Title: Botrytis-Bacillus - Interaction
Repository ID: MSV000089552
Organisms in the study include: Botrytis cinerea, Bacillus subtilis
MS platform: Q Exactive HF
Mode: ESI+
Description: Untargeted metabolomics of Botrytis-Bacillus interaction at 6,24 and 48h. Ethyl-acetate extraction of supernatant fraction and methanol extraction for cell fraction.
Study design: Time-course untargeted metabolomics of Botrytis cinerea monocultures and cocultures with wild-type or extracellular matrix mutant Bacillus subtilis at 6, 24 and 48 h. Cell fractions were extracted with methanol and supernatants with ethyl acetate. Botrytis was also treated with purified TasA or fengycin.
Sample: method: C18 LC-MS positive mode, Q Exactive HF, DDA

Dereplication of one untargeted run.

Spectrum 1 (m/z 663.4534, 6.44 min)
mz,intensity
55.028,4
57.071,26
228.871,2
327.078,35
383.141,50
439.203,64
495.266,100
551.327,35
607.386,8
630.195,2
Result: No annotation.

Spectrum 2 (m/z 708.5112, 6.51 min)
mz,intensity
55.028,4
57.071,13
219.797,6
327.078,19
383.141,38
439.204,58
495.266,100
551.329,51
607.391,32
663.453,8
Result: Unassigned.

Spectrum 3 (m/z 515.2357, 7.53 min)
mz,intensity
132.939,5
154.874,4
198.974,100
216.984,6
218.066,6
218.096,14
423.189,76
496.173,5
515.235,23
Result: Not annotated.

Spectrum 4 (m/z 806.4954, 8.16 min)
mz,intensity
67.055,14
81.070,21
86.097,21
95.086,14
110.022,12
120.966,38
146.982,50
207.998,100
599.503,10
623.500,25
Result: Ion C42H74NNaO10P+, likely [M+Na]+ of C42H74NO10P; structure open.
Peak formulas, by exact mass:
67.055: C5H7+
81.070: C6H9+
86.097: C5H12N+
95.086: C7H11+
110.022: C3H5NNaO2+
146.982: C2H5NaO4P+
207.998: C3H8NNaO6P+
599.503: C37H68NaO4+

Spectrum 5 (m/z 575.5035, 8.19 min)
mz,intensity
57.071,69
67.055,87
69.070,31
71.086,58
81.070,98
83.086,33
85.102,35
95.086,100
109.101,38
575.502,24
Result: Composition C37H67O4+; not identified further. Class: Glycerolipids.
Peak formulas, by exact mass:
57.071: C4H9+
67.055: C5H7+
69.070: C5H9+
71.086: C5H11+
81.070: C6H9+
83.086: C6H11+
85.102: C6H13+
95.086: C7H11+
109.101: C8H13+
575.502: C37H67O4+ precursor

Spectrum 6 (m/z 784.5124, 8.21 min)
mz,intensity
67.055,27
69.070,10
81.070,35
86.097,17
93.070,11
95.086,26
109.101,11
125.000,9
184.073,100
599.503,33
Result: Lipid: PS 36:4 (C42H74NO10P, [M+H]+).
Peak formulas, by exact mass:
67.055: C5H7+
69.070: C5H9+
81.070: C6H9+
93.070: C7H9+
95.086: C7H11+
109.101: C8H13+
599.503: C39H67O4+
